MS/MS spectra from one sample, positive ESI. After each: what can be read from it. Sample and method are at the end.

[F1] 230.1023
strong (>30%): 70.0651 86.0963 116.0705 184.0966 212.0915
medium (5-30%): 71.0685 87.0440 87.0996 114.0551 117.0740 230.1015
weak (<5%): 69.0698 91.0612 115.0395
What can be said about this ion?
Likely formula C10H15NO5 ([M+H]+, ion C10H16NO5+). Class: Carboxylic acids and derivatives. It comes off at 196 s.
Chance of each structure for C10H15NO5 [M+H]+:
- 1-(4-carboxybutanoyl)pyrrolidine-2-carboxylic acid, O=C(O)CCCC(=O)N1CCCC1C(=O)O: 0.16
- CC(CC(=O)O)C(=O)N1CCCC1C(=O)O: 0.16
- 1-[(3R)-3-carboxybutanoyl]pyrrolidine-2-carboxylic acid, CC(CC(=O)N1CCCC1C(=O)O)C(=O)O: 0.16
- something else: 0.52
Assigned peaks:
- 70.0651: C4H8N+
- 86.0963: C5H12N+
- 87.0440: C4H7O2+
- 114.0551: C5H8NO2+
- 115.0395: C5H7O3+
- 116.0705: C5H10NO2+
- 184.0966: C9H14NO3+ loss of CH2O2
- 212.0915: C10H14NO4+ loss of H2O
- 230.1015: precursor

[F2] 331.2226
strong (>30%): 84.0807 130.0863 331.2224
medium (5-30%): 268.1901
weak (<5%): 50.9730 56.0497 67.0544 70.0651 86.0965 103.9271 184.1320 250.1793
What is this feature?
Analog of Lys-C8:0 (CCCCCCCC(=O)NC(CCCCN)C(=O)O); mass difference +58.0055, +C2H2O2. Ion C16H31N2O5+, neutral C16H30N2O5. Treat the relationship as a lead only. It comes off at 196 s.
Assigned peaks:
- 67.0544: C5H7+
- 70.0651: C4H8N+
- 84.0807: C5H10N+
- 86.0965: C5H12N+
- 130.0863: C6H12NO2+
- 268.1901: C15H26NO3+ loss of CH5NO2
- 331.2224: precursor

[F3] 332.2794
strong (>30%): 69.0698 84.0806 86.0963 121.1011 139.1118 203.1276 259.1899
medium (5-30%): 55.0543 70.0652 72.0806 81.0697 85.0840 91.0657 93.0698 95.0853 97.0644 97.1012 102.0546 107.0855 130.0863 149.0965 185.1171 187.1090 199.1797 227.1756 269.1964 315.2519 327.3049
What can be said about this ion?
The ion is C18H38NO4+. It comes off at 197 s.
Assigned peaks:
- 55.0543: C4H7+
- 69.0698: C5H9+
- 81.0697: C6H9+
- 93.0698: C7H9+
- 95.0853: C7H11+
- 97.0644: C6H9O+
- 97.1012: C7H13+
- 107.0855: C8H11+
- 121.1011: C9H13+
- 139.1118: C9H15O+
- 149.0965: C10H13O+
- 203.1276: C10H19O4+
- 259.1899: C14H27O4+ loss of C4H11N
- 315.2519: C18H35O4+ loss of NH3

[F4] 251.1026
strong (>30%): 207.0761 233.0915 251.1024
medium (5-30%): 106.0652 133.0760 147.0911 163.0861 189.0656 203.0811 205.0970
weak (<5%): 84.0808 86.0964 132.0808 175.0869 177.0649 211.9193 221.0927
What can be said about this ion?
The ion is C12H15N2O4+. It comes off at 197 s.
Assigned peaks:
- 84.0808: C5H10N+
- 106.0652: C7H8N+
- 132.0808: C9H10N+
- 133.0760: C8H9N2+
- 147.0911: C9H11N2+
- 163.0861: C9H11N2O+ loss of C3H4O3
- 175.0869: C10H11N2O+ loss of C2H4O3
- 177.0649: C9H9N2O2+ loss of C3H6O2
- 189.0656: C10H9N2O2+ loss of C2H6O2
- 203.0811: C11H11N2O2+ loss of CH4O2
- 205.0970: C11H13N2O2+ loss of CH2O2
- 207.0761: C10H11N2O3+ loss of C2H4O
- 221.0927: C11H13N2O3+ loss of CH2O
- 233.0915: C12H13N2O3+ loss of H2O
- 251.1024: precursor

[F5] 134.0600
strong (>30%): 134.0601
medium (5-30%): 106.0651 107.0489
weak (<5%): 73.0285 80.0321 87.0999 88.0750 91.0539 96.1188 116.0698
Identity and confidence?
Likely formula C8H7NO ([M+H]+, ion C8H8NO+). It comes off at 199 s.
Chance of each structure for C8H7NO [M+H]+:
- Isoindolin-1-one, OC1=NCc2ccccc21: 0.24
- 1,2-dihydrocyclopenta[c]pyridin-3-one, O=C1C=C2C=CC=C2CN1: 0.12
- 2,3-dihydroindol-7-one, O=C1C=CC=C2CCN=C12: 0.06
- something else: 0.58
Assigned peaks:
- 91.0539: C7H7+ loss of HNCO
- 106.0651: C7H8N+ loss of CO
- 107.0489: C7H7O+ loss of HCN
- 134.0601: precursor

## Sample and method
Sample origin: Mus musculus
Acquired on: Q Exactive
Extract: 70% methanol
Material: feces
Genotype: wild type
Project: BAAT knockout mouse metabolome
